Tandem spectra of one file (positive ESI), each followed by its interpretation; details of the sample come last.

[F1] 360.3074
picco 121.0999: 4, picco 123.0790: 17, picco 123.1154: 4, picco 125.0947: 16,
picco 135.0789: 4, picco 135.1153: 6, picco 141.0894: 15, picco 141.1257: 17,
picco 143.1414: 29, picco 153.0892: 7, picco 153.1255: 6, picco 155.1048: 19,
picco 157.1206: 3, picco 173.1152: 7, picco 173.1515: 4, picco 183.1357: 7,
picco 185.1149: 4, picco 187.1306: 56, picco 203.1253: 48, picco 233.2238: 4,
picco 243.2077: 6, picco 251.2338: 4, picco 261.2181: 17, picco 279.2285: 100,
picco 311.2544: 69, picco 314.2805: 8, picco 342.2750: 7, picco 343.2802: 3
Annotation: Likely formula C20H38O4 ([M+NH4]+, ion C20H42NO4+). Eluted at 10.6 min.
Peak assignments: 121.0999 = C9H13+; 123.0790 = C8H11O+; 125.0947 = C8H13O+; 135.0789 = C9H11O+; 135.1153 = C10H15+; 141.0894 = C8H13O2+; 141.1257 = C9H17O+; 143.1414 = C9H19O+; 153.0892 = C9H13O2+; 153.1255 = C10H17O+; 155.1048 = C9H15O2+; 173.1152 = C9H17O3+ loss of C11H25NO; 173.1515 = C10H21O2+ loss of C10H21NO2; 183.1357 = C11H19O2+ loss of C9H23NO2; 185.1149 = C10H17O3+ loss of C10H25NO; 187.1306 = C10H19O3+ loss of C10H23NO; 203.1253 = C10H19O4+ loss of C10H23N; 233.2238 = C17H29+ loss of C3H13NO4; 243.2077 = C18H27+ loss of C2H15NO4; 251.2338 = C17H31O+ loss of C3H11NO3; 261.2181 = C18H29O+ loss of C2H13NO3; 279.2285 = C18H31O2+ loss of C2H11NO2; 311.2544 = C19H35O3+ loss of CH7NO

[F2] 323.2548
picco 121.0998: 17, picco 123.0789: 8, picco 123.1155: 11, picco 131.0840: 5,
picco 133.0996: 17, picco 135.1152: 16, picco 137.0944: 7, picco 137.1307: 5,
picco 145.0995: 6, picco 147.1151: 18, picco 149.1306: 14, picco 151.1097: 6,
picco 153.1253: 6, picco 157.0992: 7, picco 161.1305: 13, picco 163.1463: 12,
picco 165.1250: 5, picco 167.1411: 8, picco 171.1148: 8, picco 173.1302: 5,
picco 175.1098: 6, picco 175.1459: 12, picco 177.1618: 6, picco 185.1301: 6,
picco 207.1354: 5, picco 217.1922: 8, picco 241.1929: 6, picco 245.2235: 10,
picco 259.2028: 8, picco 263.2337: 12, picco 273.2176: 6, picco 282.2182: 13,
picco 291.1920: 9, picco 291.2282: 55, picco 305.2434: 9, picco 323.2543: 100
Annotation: Composition C20H35O3+; not identified further. Eluted at 10.6 min.
Peak assignments: 121.0998 = C9H13+; 123.0789 = C8H11O+; 123.1155 = C9H15+; 131.0840 = C10H11+ loss of C10H24O3; 133.0996 = C10H13+ loss of C10H22O3; 135.1152 = C10H15+ loss of C10H20O3; 137.0944 = C9H13O+ loss of C11H22O2; 137.1307 = C10H17+ loss of C10H18O3; 145.0995 = C11H13+ loss of C9H22O3; 147.1151 = C11H15+ loss of C9H20O3; 149.1306 = C11H17+ loss of C9H18O3; 151.1097 = C10H15O+ loss of C10H20O2; 153.1253 = C10H17O+ loss of C10H18O2; 157.0992 = C12H13+ loss of C8H22O3; 161.1305 = C12H17+ loss of C8H18O3; 163.1463 = C12H19+ loss of C8H16O3; 165.1250 = C11H17O+ loss of C9H18O2; 167.1411 = C11H19O+ loss of C9H16O2; 171.1148 = C13H15+ loss of C7H20O3; 173.1302 = C13H17+ loss of C7H18O3; 175.1098 = C12H15O+ loss of C8H20O2; 175.1459 = C13H19+ loss of C7H16O3; 177.1618 = C13H21+ loss of C7H14O3; 207.1354 = C13H19O2+ loss of C7H16O; 217.1922 = C16H25+ loss of C4H10O3; 241.1929 = C18H25+ loss of C2H10O3; 245.2235 = C18H29+ loss of C2H6O3; 259.2028 = C18H27O+ loss of C2H8O2; 263.2337 = C18H31O+ loss of C2H4O2; 273.2176 = C19H29O+ loss of CH6O2; 291.2282 = C19H31O2+ loss of CH4O; 305.2434 = C20H33O2+ loss of H2O; 323.2543 = precursor

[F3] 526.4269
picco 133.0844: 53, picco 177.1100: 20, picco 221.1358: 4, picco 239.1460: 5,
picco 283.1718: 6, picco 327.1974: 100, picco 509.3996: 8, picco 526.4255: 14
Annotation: Likely formula C27H56O8 ([M+NH4]+, ion C27H60NO8+). Class: Organooxygen compounds. Eluted at 10.6 min.
Peak assignments: 239.1460 = C10H23O6+; 283.1718 = C12H27O7+; 327.1974 = C14H31O8+ loss of C13H29N; 509.3996 = C27H57O8+ loss of NH3; 526.4255 = precursor

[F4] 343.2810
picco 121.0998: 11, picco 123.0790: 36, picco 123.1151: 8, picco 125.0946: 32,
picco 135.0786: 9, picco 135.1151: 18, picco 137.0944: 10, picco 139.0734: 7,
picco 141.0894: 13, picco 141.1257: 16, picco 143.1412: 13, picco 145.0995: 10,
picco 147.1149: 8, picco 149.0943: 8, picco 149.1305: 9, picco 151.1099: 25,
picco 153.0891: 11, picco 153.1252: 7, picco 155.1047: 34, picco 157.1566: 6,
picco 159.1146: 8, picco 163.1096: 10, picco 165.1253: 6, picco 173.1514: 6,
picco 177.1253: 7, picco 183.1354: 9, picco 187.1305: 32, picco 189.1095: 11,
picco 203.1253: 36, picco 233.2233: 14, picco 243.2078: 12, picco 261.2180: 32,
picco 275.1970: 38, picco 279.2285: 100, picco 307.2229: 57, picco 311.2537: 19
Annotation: Likely formula C20H38O4 ([M+H]+, ion C20H39O4+). Eluted at 10.6 min.
Peak assignments: 121.0998 = C9H13+; 123.0790 = C8H11O+; 123.1151 = C9H15+; 125.0946 = C8H13O+; 135.0786 = C9H11O+; 135.1151 = C10H15+; 137.0944 = C9H13O+; 139.0734 = C8H11O2+; 141.0894 = C8H13O2+; 141.1257 = C9H17O+; 143.1412 = C9H19O+; 145.0995 = C11H13+ loss of C9H26O4; 147.1149 = C11H15+ loss of C9H24O4; 149.0943 = C10H13O+ loss of C10H26O3; 149.1305 = C11H17+ loss of C9H22O4; 151.1099 = C10H15O+ loss of C10H24O3; 153.0891 = C9H13O2+ loss of C11H26O2; 153.1252 = C10H17O+ loss of C10H22O3; 155.1047 = C9H15O2+ loss of C11H24O2; 157.1566 = C10H21O+ loss of C10H18O3; 159.1146 = C12H15+ loss of C8H24O4; 163.1096 = C11H15O+ loss of C9H24O3; 165.1253 = C11H17O+ loss of C9H22O3; 173.1514 = C10H21O2+ loss of C10H18O2; 177.1253 = C12H17O+ loss of C8H22O3; 183.1354 = C11H19O2+ loss of C9H20O2; 187.1305 = C10H19O3+ loss of C10H20O; 189.1095 = C9H17O4+ loss of C11H22; 203.1253 = C10H19O4+ loss of C10H20; 233.2233 = C17H29+ loss of C3H10O4; 243.2078 = C18H27+ loss of C2H12O4; 261.2180 = C18H29O+ loss of C2H10O3; 279.2285 = C18H31O2+ loss of C2H8O2; 311.2537 = C19H35O3+ loss of CH4O

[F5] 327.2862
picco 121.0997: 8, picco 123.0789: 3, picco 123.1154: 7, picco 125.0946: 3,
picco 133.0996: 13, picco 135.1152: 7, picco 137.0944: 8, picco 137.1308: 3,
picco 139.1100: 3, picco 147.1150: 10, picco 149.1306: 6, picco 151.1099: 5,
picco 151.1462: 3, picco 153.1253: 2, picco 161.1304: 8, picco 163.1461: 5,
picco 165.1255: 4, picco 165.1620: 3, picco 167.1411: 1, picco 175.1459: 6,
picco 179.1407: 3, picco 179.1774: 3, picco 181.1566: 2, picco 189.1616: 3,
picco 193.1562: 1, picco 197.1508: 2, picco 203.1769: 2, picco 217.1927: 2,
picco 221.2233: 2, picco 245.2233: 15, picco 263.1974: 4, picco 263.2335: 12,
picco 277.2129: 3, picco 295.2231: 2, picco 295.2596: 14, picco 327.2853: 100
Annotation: Composition C20H39O3+; not identified further. Class: Fatty Acyls. Eluted at 10.6 min.
Peak assignments: 121.0997 = C9H13+; 123.0789 = C8H11O+; 123.1154 = C9H15+; 125.0946 = C8H13O+; 133.0996 = C10H13+ loss of C10H26O3; 135.1152 = C10H15+ loss of C10H24O3; 137.0944 = C9H13O+ loss of C11H26O2; 137.1308 = C10H17+ loss of C10H22O3; 139.1100 = C9H15O+ loss of C11H24O2; 147.1150 = C11H15+ loss of C9H24O3; 149.1306 = C11H17+ loss of C9H22O3; 151.1099 = C10H15O+ loss of C10H24O2; 151.1462 = C11H19+ loss of C9H20O3; 153.1253 = C10H17O+ loss of C10H22O2; 161.1304 = C12H17+ loss of C8H22O3; 163.1461 = C12H19+ loss of C8H20O3; 165.1255 = C11H17O+ loss of C9H22O2; 165.1620 = C12H21+ loss of C8H18O3; 167.1411 = C11H19O+ loss of C9H20O2; 175.1459 = C13H19+ loss of C7H20O3; 179.1407 = C12H19O+ loss of C8H20O2; 179.1774 = C13H23+ loss of C7H16O3; 181.1566 = C12H21O+ loss of C8H18O2; 197.1508 = C12H21O2+ loss of C8H18O; 221.2233 = C16H29+ loss of C4H10O3; 245.2233 = C18H29+ loss of C2H10O3; 263.2335 = C18H31O+ loss of C2H8O2; 295.2596 = C19H35O2+ loss of CH4O; 327.2853 = precursor

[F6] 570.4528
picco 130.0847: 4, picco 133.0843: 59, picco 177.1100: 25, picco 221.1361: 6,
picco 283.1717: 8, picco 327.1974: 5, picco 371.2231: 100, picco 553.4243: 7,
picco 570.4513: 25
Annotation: Likely formula C29H60O9 ([M+NH4]+, ion C29H64NO9+). Eluted at 10.7 min.
Peak assignments: 133.0843 = C6H13O3+; 177.1100 = C8H17O4+; 221.1361 = C10H21O5+; 283.1717 = C12H27O7+; 327.1974 = C14H31O8+; 371.2231 = C16H35O9+ loss of C13H29N; 553.4243 = C29H61O9+ loss of NH3; 570.4513 = precursor
Chance of each structure for C29H60O9 [M+NH4]+: CCCCCCCCCCCC(C)OCCOCCOCCOCCOCCOCCOCCOCCO, p=0.23; CCCCCCCCCCCCCOCCOCCOCCOCCOCCOCCOCCOCCO, p=0.06; CCCCCCC(CCCCCC)OCCOCCOCCOCCOCCOCCOCCOCCO (in silico), p=0.03; none of these, p=0.68

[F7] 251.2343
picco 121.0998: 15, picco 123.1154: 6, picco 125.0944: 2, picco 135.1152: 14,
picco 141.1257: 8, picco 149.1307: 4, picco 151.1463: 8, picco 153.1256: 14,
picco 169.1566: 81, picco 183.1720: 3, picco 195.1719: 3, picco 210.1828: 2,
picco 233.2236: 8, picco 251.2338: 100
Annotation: Composition C17H31O+; not identified further. Eluted at 10.7 min.
Peak assignments: 121.0998 = C9H13+ loss of C8H18O; 123.1154 = C9H15+ loss of C8H16O; 135.1152 = C10H15+ loss of C7H16O; 141.1257 = C9H17O+ loss of C8H14; 149.1307 = C11H17+ loss of C6H14O; 151.1463 = C11H19+ loss of C6H12O; 153.1256 = C10H17O+ loss of C7H14; 169.1566 = C11H21O+ loss of C6H10; 233.2236 = C17H29+ loss of H2O; 251.2338 = precursor

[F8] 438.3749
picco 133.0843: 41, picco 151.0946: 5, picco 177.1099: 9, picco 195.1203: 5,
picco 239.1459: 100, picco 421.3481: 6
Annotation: Likely formula C23H48O6 ([M+NH4]+, ion C23H52NO6+). Class: Organooxygen compounds. Eluted at 10.7 min.
Peak assignments: 151.0946 = C6H15O4+; 195.1203 = C8H19O5+; 239.1459 = C10H23O6+ loss of C13H29N; 421.3481 = C23H49O6+ loss of NH3
Chance of each structure for C23H48O6 [M+NH4]+: 2-[2-[2-[2-(2-tridecoxyethoxy)ethoxy]ethoxy]ethoxy]ethanol, CCCCCCCCCCCCCOCCOCCOCCOCCOCCO, p=0.16; CCCCCCCCCCCC(C)OCCOCCOCCOCCOCCO (in silico), p=0.12; none of these, p=0.72

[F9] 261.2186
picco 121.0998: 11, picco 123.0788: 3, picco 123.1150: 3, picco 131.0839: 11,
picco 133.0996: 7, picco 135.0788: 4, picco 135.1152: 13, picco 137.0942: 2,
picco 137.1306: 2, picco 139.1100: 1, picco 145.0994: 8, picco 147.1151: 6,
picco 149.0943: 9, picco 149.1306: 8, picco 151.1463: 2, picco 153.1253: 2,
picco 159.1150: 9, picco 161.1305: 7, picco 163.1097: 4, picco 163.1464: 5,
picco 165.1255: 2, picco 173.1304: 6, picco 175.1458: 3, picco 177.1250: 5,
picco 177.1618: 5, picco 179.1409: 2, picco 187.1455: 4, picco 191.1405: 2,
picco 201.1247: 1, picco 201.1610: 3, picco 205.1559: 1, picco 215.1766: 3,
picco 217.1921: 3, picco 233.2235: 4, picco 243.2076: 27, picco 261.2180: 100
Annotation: Composition C18H29O+; not identified further. Possibly formed in the source. Eluted at 10.7 min.
Peak assignments: 121.0998 = C9H13+ loss of C9H16O; 123.0788 = C8H11O+ loss of C10H18; 123.1150 = C9H15+ loss of C9H14O; 131.0839 = C10H11+ loss of C8H18O; 133.0996 = C10H13+ loss of C8H16O; 135.0788 = C9H11O+ loss of C9H18; 135.1152 = C10H15+ loss of C8H14O; 137.0942 = C9H13O+ loss of C9H16; 137.1306 = C10H17+ loss of C8H12O; 145.0994 = C11H13+ loss of C7H16O; 147.1151 = C11H15+ loss of C7H14O; 149.0943 = C10H13O+ loss of C8H16; 149.1306 = C11H17+ loss of C7H12O; 151.1463 = C11H19+ loss of C7H10O; 153.1253 = C10H17O+ loss of C8H12; 159.1150 = C12H15+ loss of C6H14O; 161.1305 = C12H17+ loss of C6H12O; 163.1097 = C11H15O+ loss of C7H14; 163.1464 = C12H19+ loss of C6H10O; 165.1255 = C11H17O+ loss of C7H12; 173.1304 = C13H17+ loss of C5H12O; 175.1458 = C13H19+ loss of C5H10O; 177.1250 = C12H17O+ loss of C6H12; 177.1618 = C13H21+ loss of C5H8O; 179.1409 = C12H19O+ loss of C6H10; 187.1455 = C14H19+ loss of C4H10O; 191.1405 = C13H19O+ loss of C5H10; 201.1610 = C15H21+ loss of C3H8O; 205.1559 = C14H21O+ loss of C4H8; 215.1766 = C16H23+ loss of C2H6O; 217.1921 = C16H25+ loss of C2H4O; 233.2235 = C17H29+ loss of CO; 243.2076 = C18H27+ loss of H2O; 261.2180 = precursor

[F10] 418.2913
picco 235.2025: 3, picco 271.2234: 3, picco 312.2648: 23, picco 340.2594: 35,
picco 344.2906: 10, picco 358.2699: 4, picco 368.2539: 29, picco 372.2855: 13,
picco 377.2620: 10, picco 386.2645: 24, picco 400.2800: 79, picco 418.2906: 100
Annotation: Composition C25H40NO4+; not identified further. Eluted at 10.8 min.
Peak assignments: 312.2648 = C22H34N+ loss of C3H6O4; 340.2594 = C23H34NO+ loss of C2H6O3; 344.2906 = C23H38NO+ loss of C2H2O3; 358.2699 = C23H36NO2+ loss of C2H4O2; 368.2539 = C24H34NO2+ loss of CH6O2; 372.2855 = C24H38NO2+ loss of CH2O2; 386.2645 = C24H36NO3+ loss of CH4O; 400.2800 = C25H38NO3+ loss of H2O; 418.2906 = precursor

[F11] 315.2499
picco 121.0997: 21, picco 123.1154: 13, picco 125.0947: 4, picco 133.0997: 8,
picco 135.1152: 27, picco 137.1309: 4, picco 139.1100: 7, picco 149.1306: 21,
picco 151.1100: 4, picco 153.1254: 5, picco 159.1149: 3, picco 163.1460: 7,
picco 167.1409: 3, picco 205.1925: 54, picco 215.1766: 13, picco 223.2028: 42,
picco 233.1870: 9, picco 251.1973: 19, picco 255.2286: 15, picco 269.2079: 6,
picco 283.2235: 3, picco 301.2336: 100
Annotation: Likely formula C18H34O4 ([M+H]+, ion C18H35O4+). Eluted at 10.8 min.
Peak assignments: 121.0997 = C9H13+ loss of C9H22O4; 123.1154 = C9H15+ loss of C9H20O4; 125.0947 = C8H13O+ loss of C10H22O3; 133.0997 = C10H13+ loss of C8H22O4; 135.1152 = C10H15+ loss of C8H20O4; 137.1309 = C10H17+ loss of C8H18O4; 139.1100 = C9H15O+ loss of C9H20O3; 149.1306 = C11H17+ loss of C7H18O4; 151.1100 = C10H15O+ loss of C8H20O3; 153.1254 = C10H17O+ loss of C8H18O3; 163.1460 = C12H19+ loss of C6H16O4; 205.1925 = C15H25+ loss of C3H10O4; 215.1766 = C16H23+ loss of C2H12O4; 223.2028 = C15H27O+ loss of C3H8O3; 233.1870 = C16H25O+ loss of C2H10O3; 251.1973 = C16H27O2+ loss of C2H8O2; 255.2286 = C16H31O2+ loss of C2H4O2; 269.2079 = C16H29O3+ loss of C2H6O; 301.2336 = C17H33O4+ loss of CH2

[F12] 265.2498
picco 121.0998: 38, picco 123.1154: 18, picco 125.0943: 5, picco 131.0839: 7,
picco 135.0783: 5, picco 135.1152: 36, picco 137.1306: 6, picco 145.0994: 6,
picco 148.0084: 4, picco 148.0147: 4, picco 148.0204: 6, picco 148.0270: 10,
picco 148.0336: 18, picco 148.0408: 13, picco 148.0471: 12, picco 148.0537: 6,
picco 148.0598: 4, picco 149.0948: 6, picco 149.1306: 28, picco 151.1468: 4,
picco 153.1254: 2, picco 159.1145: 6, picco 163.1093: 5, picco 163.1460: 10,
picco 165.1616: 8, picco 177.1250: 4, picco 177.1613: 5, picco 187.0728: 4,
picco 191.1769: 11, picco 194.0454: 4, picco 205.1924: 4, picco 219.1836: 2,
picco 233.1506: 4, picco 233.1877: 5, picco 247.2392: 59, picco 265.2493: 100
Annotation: Composition C18H33O+; not identified further. Eluted at 10.8 min.
Peak assignments: 121.0998 = C9H13+ loss of C9H20O; 123.1154 = C9H15+ loss of C9H18O; 125.0943 = C8H13O+ loss of C10H20; 135.1152 = C10H15+ loss of C8H18O; 137.1306 = C10H17+ loss of C8H16O; 149.1306 = C11H17+ loss of C7H16O; 151.1468 = C11H19+ loss of C7H14O; 163.1460 = C12H19+ loss of C6H14O; 165.1616 = C12H21+ loss of C6H12O; 177.1613 = C13H21+ loss of C5H12O; 191.1769 = C14H23+ loss of C4H10O; 205.1924 = C15H25+ loss of C3H8O; 247.2392 = C18H31+ loss of H2O; 265.2493 = precursor

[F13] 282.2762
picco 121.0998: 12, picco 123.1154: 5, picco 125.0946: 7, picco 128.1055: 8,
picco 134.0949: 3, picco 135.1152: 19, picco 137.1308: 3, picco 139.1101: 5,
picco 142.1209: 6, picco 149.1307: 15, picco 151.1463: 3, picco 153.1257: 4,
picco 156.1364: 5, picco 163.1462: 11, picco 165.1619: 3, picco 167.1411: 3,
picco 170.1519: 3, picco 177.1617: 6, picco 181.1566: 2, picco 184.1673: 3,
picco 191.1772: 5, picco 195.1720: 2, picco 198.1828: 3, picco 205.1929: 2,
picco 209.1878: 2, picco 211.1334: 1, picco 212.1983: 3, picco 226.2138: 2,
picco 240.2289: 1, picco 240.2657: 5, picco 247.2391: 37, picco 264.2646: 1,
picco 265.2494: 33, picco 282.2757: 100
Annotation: Composition C18H36NO+; not identified further. Class: Fatty Acyls. Eluted at 10.8 min.
Peak assignments: 121.0998 = C9H13+ loss of C9H23NO; 123.1154 = C9H15+ loss of C9H21NO; 125.0946 = C8H13O+ loss of C10H23N; 128.1055 = C7H14NO+ loss of C11H22; 135.1152 = C10H15+ loss of C8H21NO; 137.1308 = C10H17+ loss of C8H19NO; 139.1101 = C9H15O+ loss of C9H21N; 142.1209 = C8H16NO+ loss of C10H20; 149.1307 = C11H17+ loss of C7H19NO; 151.1463 = C11H19+ loss of C7H17NO; 153.1257 = C10H17O+ loss of C8H19N; 156.1364 = C9H18NO+ loss of C9H18; 165.1619 = C12H21+ loss of C6H15NO; 167.1411 = C11H19O+ loss of C7H17N; 170.1519 = C10H20NO+ loss of C8H16; 181.1566 = C12H21O+ loss of C6H15N; 184.1673 = C11H22NO+ loss of C7H14; 195.1720 = C13H23O+ loss of C5H13N; 198.1828 = C12H24NO+ loss of C6H12; 205.1929 = C15H25+ loss of C3H11NO; 209.1878 = C14H25O+ loss of C4H11N; 212.1983 = C13H26NO+ loss of C5H10; 226.2138 = C14H28NO+ loss of C4H8; 240.2657 = C16H34N+ loss of C2H2O; 247.2391 = C18H31+ loss of H2O + NH3; 265.2494 = C18H33O+ loss of NH3; 282.2757 = precursor

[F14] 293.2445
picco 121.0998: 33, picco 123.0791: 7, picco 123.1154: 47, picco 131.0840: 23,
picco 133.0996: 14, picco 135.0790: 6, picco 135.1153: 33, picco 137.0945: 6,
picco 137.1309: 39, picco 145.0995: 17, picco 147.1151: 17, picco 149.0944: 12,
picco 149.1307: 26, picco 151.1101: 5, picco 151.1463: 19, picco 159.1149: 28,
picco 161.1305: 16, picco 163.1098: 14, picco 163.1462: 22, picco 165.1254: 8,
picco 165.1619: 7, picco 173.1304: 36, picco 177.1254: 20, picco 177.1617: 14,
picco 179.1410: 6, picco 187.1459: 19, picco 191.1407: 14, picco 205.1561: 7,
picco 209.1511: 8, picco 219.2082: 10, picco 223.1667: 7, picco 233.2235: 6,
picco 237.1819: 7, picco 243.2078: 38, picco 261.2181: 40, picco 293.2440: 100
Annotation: Composition C19H33O2+; not identified further. Eluted at 10.9 min.
Peak assignments: 121.0998 = C9H13+ loss of C10H20O2; 123.0791 = C8H11O+ loss of C11H22O; 123.1154 = C9H15+ loss of C10H18O2; 131.0840 = C10H11+ loss of C9H22O2; 133.0996 = C10H13+ loss of C9H20O2; 135.0790 = C9H11O+ loss of C10H22O; 135.1153 = C10H15+ loss of C9H18O2; 137.0945 = C9H13O+ loss of C10H20O; 137.1309 = C10H17+ loss of C9H16O2; 145.0995 = C11H13+ loss of C8H20O2; 147.1151 = C11H15+ loss of C8H18O2; 149.0944 = C10H13O+ loss of C9H20O; 149.1307 = C11H17+ loss of C8H16O2; 151.1101 = C10H15O+ loss of C9H18O; 151.1463 = C11H19+ loss of C8H14O2; 159.1149 = C12H15+ loss of C7H18O2; 161.1305 = C12H17+ loss of C7H16O2; 163.1098 = C11H15O+ loss of C8H18O; 163.1462 = C12H19+ loss of C7H14O2; 165.1254 = C11H17O+ loss of C8H16O; 165.1619 = C12H21+ loss of C7H12O2; 177.1254 = C12H17O+ loss of C7H16O; 177.1617 = C13H21+ loss of C6H12O2; 179.1410 = C12H19O+ loss of C7H14O; 191.1407 = C13H19O+ loss of C6H14O; 205.1561 = C14H21O+ loss of C5H12O; 209.1511 = C13H21O2+ loss of C6H12; 219.2082 = C16H27+ loss of C3H6O2; 223.1667 = C14H23O2+ loss of C5H10; 233.2235 = C17H29+ loss of C2H4O2; 237.1819 = C15H25O2+ loss of C4H8; 243.2078 = C18H27+ loss of CH6O2; 261.2181 = C18H29O+ loss of CH4O; 293.2440 = precursor

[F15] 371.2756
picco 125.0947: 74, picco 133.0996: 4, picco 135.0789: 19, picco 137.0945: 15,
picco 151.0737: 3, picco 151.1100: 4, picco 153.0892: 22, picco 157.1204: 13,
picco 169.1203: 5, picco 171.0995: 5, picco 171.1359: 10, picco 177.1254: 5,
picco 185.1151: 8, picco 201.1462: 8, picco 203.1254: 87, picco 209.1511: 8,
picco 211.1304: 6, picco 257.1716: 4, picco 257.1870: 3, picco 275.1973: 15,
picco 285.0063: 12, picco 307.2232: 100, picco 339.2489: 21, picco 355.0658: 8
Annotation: Likely formula C21H38O5 ([M+H]+, ion C21H39O5+). Class: Fatty Acyls. Eluted at 10.9 min.
Peak assignments: 125.0947 = C8H13O+; 135.0789 = C9H11O+; 137.0945 = C9H13O+; 151.1100 = C10H15O+; 153.0892 = C9H13O2+; 157.1204 = C9H17O2+; 169.1203 = C10H17O2+; 171.0995 = C9H15O3+; 171.1359 = C10H19O2+; 177.1254 = C12H17O+ loss of C9H22O4; 185.1151 = C10H17O3+ loss of C11H22O2; 201.1462 = C11H21O3+ loss of C10H18O2; 203.1254 = C10H19O4+ loss of C11H20O; 209.1511 = C13H21O2+ loss of C8H18O3; 211.1304 = C12H19O3+ loss of C9H20O2; 257.1716 = C14H25O4+ loss of C7H14O; 275.1973 = C18H27O2+ loss of C3H12O3; 307.2232 = C19H31O3+ loss of C2H8O2; 339.2489 = C20H35O4+ loss of CH4O

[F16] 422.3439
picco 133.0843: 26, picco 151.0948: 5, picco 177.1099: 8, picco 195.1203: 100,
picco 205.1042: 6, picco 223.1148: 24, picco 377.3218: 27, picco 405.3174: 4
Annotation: Best ion formula, uncertain: C22H48NO6+. Eluted at 10.9 min.
Peak assignments: 151.0948 = C6H15O4+; 195.1203 = C8H19O5+; 205.1042 = C9H17O5+; 223.1148 = C9H19O6+ loss of C13H29N; 377.3218 = C21H45O5+ loss of CH3NO; 405.3174 = C22H45O6+ loss of NH3

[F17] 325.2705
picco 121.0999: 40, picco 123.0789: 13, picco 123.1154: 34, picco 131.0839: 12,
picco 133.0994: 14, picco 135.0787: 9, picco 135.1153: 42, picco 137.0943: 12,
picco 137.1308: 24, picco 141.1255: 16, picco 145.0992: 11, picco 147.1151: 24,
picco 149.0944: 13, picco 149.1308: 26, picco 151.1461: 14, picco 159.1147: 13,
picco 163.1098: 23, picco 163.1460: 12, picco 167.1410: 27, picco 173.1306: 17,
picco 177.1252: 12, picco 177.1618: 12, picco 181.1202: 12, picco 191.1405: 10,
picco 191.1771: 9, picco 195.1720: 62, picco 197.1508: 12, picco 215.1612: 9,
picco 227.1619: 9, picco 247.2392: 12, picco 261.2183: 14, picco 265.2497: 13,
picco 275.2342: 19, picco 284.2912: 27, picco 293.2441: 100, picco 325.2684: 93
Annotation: Composition C20H37O3+; not identified further. Eluted at 11.0 min.
Peak assignments: 121.0999 = C9H13+; 123.0789 = C8H11O+; 123.1154 = C9H15+; 131.0839 = C10H11+ loss of C10H26O3; 133.0994 = C10H13+ loss of C10H24O3; 135.0787 = C9H11O+ loss of C11H26O2; 135.1153 = C10H15+ loss of C10H22O3; 137.0943 = C9H13O+ loss of C11H24O2; 137.1308 = C10H17+ loss of C10H20O3; 141.1255 = C9H17O+ loss of C11H20O2; 145.0992 = C11H13+ loss of C9H24O3; 147.1151 = C11H15+ loss of C9H22O3; 149.0944 = C10H13O+ loss of C10H24O2; 149.1308 = C11H17+ loss of C9H20O3; 151.1461 = C11H19+ loss of C9H18O3; 159.1147 = C12H15+ loss of C8H22O3; 163.1098 = C11H15O+ loss of C9H22O2; 163.1460 = C12H19+ loss of C8H18O3; 167.1410 = C11H19O+ loss of C9H18O2; 173.1306 = C13H17+ loss of C7H20O3; 177.1252 = C12H17O+ loss of C8H20O2; 177.1618 = C13H21+ loss of C7H16O3; 181.1202 = C11H17O2+ loss of C9H20O; 191.1771 = C14H23+ loss of C6H14O3; 195.1720 = C13H23O+ loss of C7H14O2; 197.1508 = C12H21O2+ loss of C8H16O; 215.1612 = C12H23O3+ loss of C8H14; 227.1619 = C13H23O3+ loss of C7H14; 247.2392 = C18H31+ loss of C2H6O3; 261.2183 = C18H29O+ loss of C2H8O2; 265.2497 = C18H33O+ loss of C2H4O2; 275.2342 = C19H31O+ loss of CH6O2; 293.2441 = C19H33O2+ loss of CH4O; 325.2684 = precursor

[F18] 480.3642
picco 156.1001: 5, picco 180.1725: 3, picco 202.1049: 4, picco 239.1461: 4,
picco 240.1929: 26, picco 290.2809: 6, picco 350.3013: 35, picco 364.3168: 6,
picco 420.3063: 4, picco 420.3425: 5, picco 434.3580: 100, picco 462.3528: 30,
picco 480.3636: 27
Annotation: Best ion formula, uncertain: C28H50NO5+. Eluted at 11.0 min.
Peak assignments: 156.1001 = C8H14NO2+; 240.1929 = C14H26NO2+; 290.2809 = C20H36N+ loss of C8H14O5; 350.3013 = C22H40NO2+ loss of C6H10O3; 364.3168 = C23H42NO2+ loss of C5H8O3; 420.3425 = C26H46NO3+ loss of C2H4O2; 434.3580 = C27H48NO3+ loss of CH2O2; 462.3528 = C28H48NO4+ loss of H2O; 480.3636 = precursor

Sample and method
Instrument: Orbitrap Fusion
Preparation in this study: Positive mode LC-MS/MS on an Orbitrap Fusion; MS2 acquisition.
Run details: method: positive mode, MS2, Orbitrap Fusion
Project: DOM Interlab-LCMS 2021 - lab20
